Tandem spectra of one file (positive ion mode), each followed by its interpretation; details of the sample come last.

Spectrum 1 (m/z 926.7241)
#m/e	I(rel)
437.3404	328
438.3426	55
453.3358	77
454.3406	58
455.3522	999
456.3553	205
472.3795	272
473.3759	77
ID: No annotation. Elutes at 685 s.

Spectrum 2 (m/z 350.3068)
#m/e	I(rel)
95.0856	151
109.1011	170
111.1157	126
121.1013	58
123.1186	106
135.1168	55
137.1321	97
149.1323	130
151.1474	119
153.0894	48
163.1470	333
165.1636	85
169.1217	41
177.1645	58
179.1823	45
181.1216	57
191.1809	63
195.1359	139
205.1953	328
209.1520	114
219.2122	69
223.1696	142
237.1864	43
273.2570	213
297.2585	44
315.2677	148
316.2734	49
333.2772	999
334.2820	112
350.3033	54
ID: The ion is C22H40NO2+. Estimated probability 1.00. Elutes at 665 s.
Assigned peaks: 95.0856 C7H11+; 109.1011 C8H13+; 137.1321 C10H17+; 151.1474 C11H19+ (loss of C11H21NO2); 165.1636 C12H21+ (loss of C10H19NO2); 169.1217 C10H17O2+ (loss of C12H23N); 177.1645 C13H21+ (loss of C9H19NO2); 181.1216 C11H17O2+ (loss of C11H23N); 205.1953 C15H25+ (loss of C7H15NO2); 223.1696 C14H23O2+ (loss of C8H17N); 273.2570 C20H33+ (loss of C2H7NO2); 297.2585 C22H33+ (loss of 2 H2O + NH3); 315.2677 C22H35O+ (loss of H2O + NH3); 333.2772 C22H37O2+ (loss of NH3); 350.3033 C22H40NO2+ precursor

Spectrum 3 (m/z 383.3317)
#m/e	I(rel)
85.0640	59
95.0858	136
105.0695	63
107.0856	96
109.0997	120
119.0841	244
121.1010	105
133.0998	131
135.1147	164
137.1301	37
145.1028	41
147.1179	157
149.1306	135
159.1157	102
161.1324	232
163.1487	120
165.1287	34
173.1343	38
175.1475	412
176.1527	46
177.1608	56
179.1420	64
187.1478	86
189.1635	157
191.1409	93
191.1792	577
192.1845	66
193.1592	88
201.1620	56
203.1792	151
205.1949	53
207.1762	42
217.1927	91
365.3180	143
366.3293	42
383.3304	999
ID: The ion is C27H43O+. Possibly formed in the source. Estimated probability 0.99. Elutes at 656 s.
Assigned peaks: 85.0640 C5H9O+; 95.0858 C7H11+; 105.0695 C8H9+; 107.0856 C8H11+; 179.1420 C12H19O+; 187.1478 C14H19+ (loss of C13H24O); 193.1592 C13H21O+ (loss of C14H22); 205.1949 C15H25+ (loss of C12H18O); 365.3180 C27H41+ (loss of H2O); 383.3304 C27H43O+ precursor

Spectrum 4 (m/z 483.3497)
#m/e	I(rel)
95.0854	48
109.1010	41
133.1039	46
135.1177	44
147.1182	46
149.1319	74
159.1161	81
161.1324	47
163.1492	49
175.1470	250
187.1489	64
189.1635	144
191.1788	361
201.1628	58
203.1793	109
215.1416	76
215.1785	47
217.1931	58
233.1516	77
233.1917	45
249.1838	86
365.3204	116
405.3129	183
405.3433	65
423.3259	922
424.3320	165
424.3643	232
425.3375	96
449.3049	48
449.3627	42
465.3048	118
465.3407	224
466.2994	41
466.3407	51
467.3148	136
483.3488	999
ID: The ion is C31H47O4+. Estimated probability 1.00. Elutes at 657 s.
Assigned peaks: 95.0854 C7H11+; 109.1010 C8H13+; 159.1161 C12H15+; 187.1489 C14H19+; 201.1628 C15H21+; 215.1785 C16H23+; 249.1838 C16H25O2+; 365.3204 C27H41+ (loss of C4H6O4); 405.3129 C29H41O+ (loss of C2H6O3); 423.3259 C29H43O2+ (loss of C2H4O2); 449.3049 C30H41O3+ (loss of CH6O); 467.3148 C30H43O4+ (loss of CH4); 483.3488 C31H47O4+ precursor

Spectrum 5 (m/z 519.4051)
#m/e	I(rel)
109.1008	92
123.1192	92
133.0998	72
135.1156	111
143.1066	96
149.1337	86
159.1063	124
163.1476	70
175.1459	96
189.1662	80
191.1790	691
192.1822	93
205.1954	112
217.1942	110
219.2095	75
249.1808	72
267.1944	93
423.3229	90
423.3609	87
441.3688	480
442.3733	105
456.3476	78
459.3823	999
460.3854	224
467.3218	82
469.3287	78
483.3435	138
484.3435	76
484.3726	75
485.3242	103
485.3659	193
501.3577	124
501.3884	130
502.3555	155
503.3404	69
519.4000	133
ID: The ion is C32H55O5+. Estimated probability 0.92. Elutes at 672 s.
Assigned peaks: 109.1008 C8H13+; 143.1066 C8H15O2+; 205.1954 C15H25+; 217.1942 C16H25+; 219.2095 C16H27+; 267.1944 C16H27O3+; 423.3609 C30H47O+ (loss of C2H8O4); 459.3823 C30H51O3+ (loss of C2H4O2); 519.4000 C32H55O5+ precursor

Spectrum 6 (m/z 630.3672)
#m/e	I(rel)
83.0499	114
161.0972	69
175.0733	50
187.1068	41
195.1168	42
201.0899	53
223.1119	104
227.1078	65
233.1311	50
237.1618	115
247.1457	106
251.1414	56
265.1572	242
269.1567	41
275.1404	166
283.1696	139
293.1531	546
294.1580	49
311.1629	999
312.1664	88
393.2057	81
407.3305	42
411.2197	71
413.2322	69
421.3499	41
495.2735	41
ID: Ion C35H52NO9+, likely [M+NH4]+ of C35H48O9; structure open. Likely class: Prenol lipids. Estimated probability 0.94. Elutes at 657 s.
Assigned peaks: 83.0499 C5H7O+; 195.1168 C15H15+; 201.0899 C13H13O2+; 223.1119 C16H15O+; 227.1078 C15H15O2+; 233.1311 C18H17+; 265.1572 C19H21O+; 283.1696 C19H23O2+; 293.1531 C20H21O2+; 311.1629 C20H23O3+; 393.2057 C25H29O4+; 407.3305 C29H43O+; 413.2322 C25H33O5+; 495.2735 C30H39O6+ (loss of C5H13NO3)

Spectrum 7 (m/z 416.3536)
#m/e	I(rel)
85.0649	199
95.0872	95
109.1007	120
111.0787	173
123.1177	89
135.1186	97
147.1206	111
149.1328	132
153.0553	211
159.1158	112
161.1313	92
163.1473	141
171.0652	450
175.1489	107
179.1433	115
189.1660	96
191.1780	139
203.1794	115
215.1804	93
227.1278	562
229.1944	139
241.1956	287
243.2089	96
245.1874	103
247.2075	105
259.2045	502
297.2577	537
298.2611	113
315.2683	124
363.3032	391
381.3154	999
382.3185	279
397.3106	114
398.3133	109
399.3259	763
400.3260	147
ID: Ion C27H46NO2+, likely [M+NH4]+ of C27H42O2; structure open. Estimated probability 0.96. Elutes at 664 s.
Assigned peaks: 85.0649 C5H9O+; 109.1007 C8H13+; 179.1433 C12H19O+; 215.1804 C16H23+; 229.1944 C17H25+ (loss of C10H21NO2); 241.1956 C18H25+ (loss of C9H21NO2); 259.2045 C18H27O+ (loss of C9H19NO); 297.2577 C22H33+ (loss of C5H13NO2); 315.2683 C22H35O+ (loss of C5H11NO); 363.3032 C27H39+ (loss of 2 H2O + NH3); 381.3154 C27H41O+ (loss of H2O + NH3); 399.3259 C27H43O2+ (loss of NH3)

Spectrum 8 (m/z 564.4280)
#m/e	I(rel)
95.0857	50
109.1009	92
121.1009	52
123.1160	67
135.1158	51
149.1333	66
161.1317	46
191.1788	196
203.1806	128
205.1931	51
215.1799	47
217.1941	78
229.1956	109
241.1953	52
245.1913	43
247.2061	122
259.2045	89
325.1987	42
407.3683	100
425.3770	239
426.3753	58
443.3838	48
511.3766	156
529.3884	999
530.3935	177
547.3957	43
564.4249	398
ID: Ion C33H58NO6+, likely [M+NH4]+ of C33H54O6; structure open. Estimated probability 0.99. Elutes at 685 s.
Assigned peaks: 95.0857 C7H11+; 109.1009 C8H13+; 215.1799 C16H23+; 217.1941 C16H25+; 229.1956 C17H25+; 241.1953 C18H25+; 245.1913 C17H25O+; 247.2061 C17H27O+; 259.2045 C18H27O+; 407.3683 C30H47+ (loss of C3H11NO6); 425.3770 C30H49O+ (loss of C3H9NO5); 426.3753 C29H48NO+ (loss of C4H10O5); 511.3766 C33H51O4+ (loss of 2 H2O + NH3); 529.3884 C33H53O5+ (loss of H2O + NH3); 564.4249 C33H58NO6+ precursor

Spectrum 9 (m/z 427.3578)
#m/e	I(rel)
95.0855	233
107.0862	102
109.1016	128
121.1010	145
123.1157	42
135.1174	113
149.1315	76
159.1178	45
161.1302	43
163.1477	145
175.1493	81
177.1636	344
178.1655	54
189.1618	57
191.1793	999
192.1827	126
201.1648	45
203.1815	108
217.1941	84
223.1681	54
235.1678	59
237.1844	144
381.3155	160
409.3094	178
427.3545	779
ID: The ion is C29H47O2+. Estimated probability 1.00. Elutes at 666 s.
Assigned peaks: 95.0855 C7H11+; 107.0862 C8H11+; 109.1016 C8H13+; 159.1178 C12H15+; 177.1636 C13H21+; 201.1648 C15H21+; 217.1941 C16H25+; 223.1681 C14H23O2+; 235.1678 C15H23O2+ (loss of C14H24); 237.1844 C15H25O2+ (loss of C14H22); 381.3155 C27H41O+ (loss of C2H6O); 427.3545 C29H47O2+ precursor

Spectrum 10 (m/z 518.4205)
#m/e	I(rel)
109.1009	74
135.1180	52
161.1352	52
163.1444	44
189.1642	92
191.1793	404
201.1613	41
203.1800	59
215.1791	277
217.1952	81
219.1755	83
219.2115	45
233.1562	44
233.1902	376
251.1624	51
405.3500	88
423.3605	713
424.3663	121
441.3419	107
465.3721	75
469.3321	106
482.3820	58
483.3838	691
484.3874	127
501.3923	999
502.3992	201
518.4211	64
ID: Ion C32H56NO4+, likely [M+NH4]+ of C32H52O4; structure open. Estimated probability 0.95. Elutes at 679 s.
Assigned peaks: 109.1009 C8H13+; 215.1791 C16H23+; 217.1952 C16H25+; 219.1755 C15H23O+; 219.2115 C16H27+; 233.1902 C16H25O+; 405.3500 C30H45+ (loss of C2H11NO4); 423.3605 C30H47O+ (loss of C2H9NO3); 465.3721 C32H49O2+ (loss of 2 H2O + NH3); 483.3838 C32H51O3+ (loss of H2O + NH3); 501.3923 C32H53O4+ (loss of NH3); 502.3992 C32H54O4+•; 518.4211 C32H56NO4+ precursor

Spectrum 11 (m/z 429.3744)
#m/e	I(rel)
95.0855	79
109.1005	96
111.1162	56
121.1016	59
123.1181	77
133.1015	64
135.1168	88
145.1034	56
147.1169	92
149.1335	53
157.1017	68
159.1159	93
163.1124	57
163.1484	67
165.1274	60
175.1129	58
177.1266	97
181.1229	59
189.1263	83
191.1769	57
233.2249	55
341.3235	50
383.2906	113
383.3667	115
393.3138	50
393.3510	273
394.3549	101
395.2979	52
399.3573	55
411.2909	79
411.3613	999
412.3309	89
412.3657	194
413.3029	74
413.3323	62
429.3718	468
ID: The ion is C29H49O2+. Estimated probability 1.00. Elutes at 670 s.
Assigned peaks: 95.0855 C7H11+; 109.1005 C8H13+; 111.1162 C8H15+; 147.1169 C11H15+; 157.1017 C12H13+; 159.1159 C12H15+; 163.1124 C11H15O+; 165.1274 C11H17O+; 177.1266 C12H17O+; 181.1229 C11H17O2+; 189.1263 C13H17O+; 233.2249 C17H29+ (loss of C12H20O2); 383.3667 C28H47+ (loss of CH2O2); 393.3510 C29H45+ (loss of 2 H2O); 411.3613 C29H47O+ (loss of H2O); 429.3718 C29H49O2+ precursor

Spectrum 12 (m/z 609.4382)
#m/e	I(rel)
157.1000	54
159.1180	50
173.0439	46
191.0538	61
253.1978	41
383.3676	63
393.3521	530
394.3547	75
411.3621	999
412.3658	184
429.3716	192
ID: Ion C35H61O8+, likely [M+H]+ of C35H60O8; structure open. Estimated probability 0.93. Elutes at 659 s.
Assigned peaks: 173.0439 C7H9O5+; 383.3676 C28H47+; 411.3621 C29H47O+ (loss of C6H14O7); 429.3716 C29H49O2+ (loss of C6H12O6)

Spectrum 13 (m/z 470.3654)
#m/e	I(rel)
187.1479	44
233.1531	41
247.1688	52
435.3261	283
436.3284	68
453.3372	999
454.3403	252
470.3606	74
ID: The ion is C30H48NO3+. Estimated probability 0.99. Elutes at 668 s.
Assigned peaks: 187.1479 C14H19+; 233.1531 C15H21O2+; 247.1688 C16H23O2+; 435.3261 C30H43O2+ (loss of H2O + NH3); 453.3372 C30H45O3+ (loss of NH3); 470.3606 C30H48NO3+ precursor

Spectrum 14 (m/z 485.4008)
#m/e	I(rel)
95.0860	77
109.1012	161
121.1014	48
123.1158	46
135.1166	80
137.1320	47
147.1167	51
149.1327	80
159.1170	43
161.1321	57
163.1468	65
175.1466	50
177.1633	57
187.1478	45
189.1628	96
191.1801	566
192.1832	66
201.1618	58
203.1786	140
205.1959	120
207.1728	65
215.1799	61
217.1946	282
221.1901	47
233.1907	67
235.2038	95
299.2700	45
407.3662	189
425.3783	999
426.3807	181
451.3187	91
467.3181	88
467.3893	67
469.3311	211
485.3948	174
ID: Ion C32H53O3+, likely [M+H]+ of C32H52O3; structure open. Estimated probability 0.98. Elutes at 667 s.
Assigned peaks: 95.0860 C7H11+; 109.1012 C8H13+; 137.1320 C10H17+; 147.1167 C11H15+; 159.1170 C12H15+; 177.1633 C13H21+; 187.1478 C14H19+; 205.1959 C15H25+; 215.1799 C16H23+; 217.1946 C16H25+; 221.1901 C15H25O+; 233.1907 C16H25O+; 407.3662 C30H47+ (loss of C2H6O3); 425.3783 C30H49O+ (loss of C2H4O2); 467.3893 C32H51O2+ (loss of H2O); 485.3948 C32H53O3+ precursor

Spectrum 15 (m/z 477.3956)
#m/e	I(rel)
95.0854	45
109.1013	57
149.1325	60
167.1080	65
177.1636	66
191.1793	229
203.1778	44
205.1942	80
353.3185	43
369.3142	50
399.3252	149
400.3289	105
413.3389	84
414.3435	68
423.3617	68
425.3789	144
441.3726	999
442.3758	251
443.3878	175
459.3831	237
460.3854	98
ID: The ion is best explained as C30H53O4+. Elutes at 679 s.
Assigned peaks: 95.0854 C7H11+; 109.1013 C8H13+; 177.1636 C13H21+; 205.1942 C15H25+; 399.3252 C27H43O2+ (loss of C3H10O2); 413.3389 C28H45O2+ (loss of C2H8O2); 423.3617 C30H47O+ (loss of 3 H2O); 441.3726 C30H49O2+ (loss of 2 H2O); 459.3831 C30H51O3+ (loss of H2O)

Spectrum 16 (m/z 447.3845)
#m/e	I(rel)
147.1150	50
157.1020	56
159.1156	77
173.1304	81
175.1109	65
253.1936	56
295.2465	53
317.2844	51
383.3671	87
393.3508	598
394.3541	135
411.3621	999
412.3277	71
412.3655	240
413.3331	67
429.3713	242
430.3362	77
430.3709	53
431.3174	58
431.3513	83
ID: Ion C29H51O3+, likely [M+H]+ of C29H50O3; structure open. Estimated probability 0.95. Elutes at 662 s.
Assigned peaks: 157.1020 C12H13+; 175.1109 C12H15O+; 317.2844 C22H37O+ (loss of C7H14O2); 383.3671 C28H47+ (loss of CH2O2 + H2O); 393.3508 C29H45+ (loss of 3 H2O); 411.3621 C29H47O+ (loss of 2 H2O); 429.3713 C29H49O2+ (loss of H2O); 431.3513 C28H47O3+ (loss of CH4)

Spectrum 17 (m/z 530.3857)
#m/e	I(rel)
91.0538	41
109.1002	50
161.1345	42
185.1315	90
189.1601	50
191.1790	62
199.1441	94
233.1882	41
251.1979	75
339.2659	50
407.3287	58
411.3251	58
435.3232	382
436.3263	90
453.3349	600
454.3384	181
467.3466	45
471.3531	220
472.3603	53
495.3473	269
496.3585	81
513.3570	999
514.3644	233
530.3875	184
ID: The ion is C32H52NO5+. Estimated probability 0.99. Elutes at 657 s.
Assigned peaks: 91.0538 C7H7+; 109.1002 C8H13+; 185.1315 C14H17+; 407.3287 C29H43O+ (loss of C3H9NO4); 411.3251 C28H43O2+ (loss of C4H9NO3); 435.3232 C30H43O2+ (loss of C2H9NO3); 453.3349 C30H45O3+ (loss of C2H7NO2); 495.3473 C32H47O4+ (loss of H2O + NH3); 513.3570 C32H49O5+ (loss of NH3); 514.3644 C32H50O5+•; 530.3875 C32H52NO5+ precursor

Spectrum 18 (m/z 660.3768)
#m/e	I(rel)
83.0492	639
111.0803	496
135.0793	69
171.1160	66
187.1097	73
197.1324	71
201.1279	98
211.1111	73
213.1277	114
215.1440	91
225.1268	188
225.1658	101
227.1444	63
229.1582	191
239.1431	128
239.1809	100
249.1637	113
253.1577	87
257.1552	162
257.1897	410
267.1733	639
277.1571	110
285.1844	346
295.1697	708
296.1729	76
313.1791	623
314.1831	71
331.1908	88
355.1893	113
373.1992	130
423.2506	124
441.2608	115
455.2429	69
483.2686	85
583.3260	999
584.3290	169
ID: Ion C36H54NO10+, likely [M+NH4]+ of C36H50O10; structure open. Estimated probability 0.96. Elutes at 681 s.
Assigned peaks: 83.0492 C5H7O+; 111.0803 C7H11O+; 171.1160 C13H15+; 197.1324 C15H17+; 201.1279 C14H17O+; 211.1111 C15H15O+; 213.1277 C15H17O+; 215.1440 C15H19O+; 225.1268 C16H17O+; 227.1444 C16H19O+; 229.1582 C16H21O+; 239.1431 C17H19O+; 249.1637 C19H21+; 253.1577 C18H21O+; 257.1897 C18H25O+; 267.1733 C19H23O+; 277.1571 C20H21O+; 285.1844 C19H25O2+; 295.1697 C20H23O2+; 313.1791 C20H25O3+; 331.1908 C20H27O4+; 355.1893 C22H27O4+; 373.1992 C22H29O5+; 423.2506 C27H35O4+; 441.2608 C27H37O5+; 455.2429 C27H35O6+; 583.3260 C34H47O8+ (loss of C2H7NO2)

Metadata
Source given for the study: eudicotyledons
Mass spectrometer: Maxis II q-TOF
Preparation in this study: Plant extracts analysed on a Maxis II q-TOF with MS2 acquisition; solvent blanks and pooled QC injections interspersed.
Data set: Various plant parts
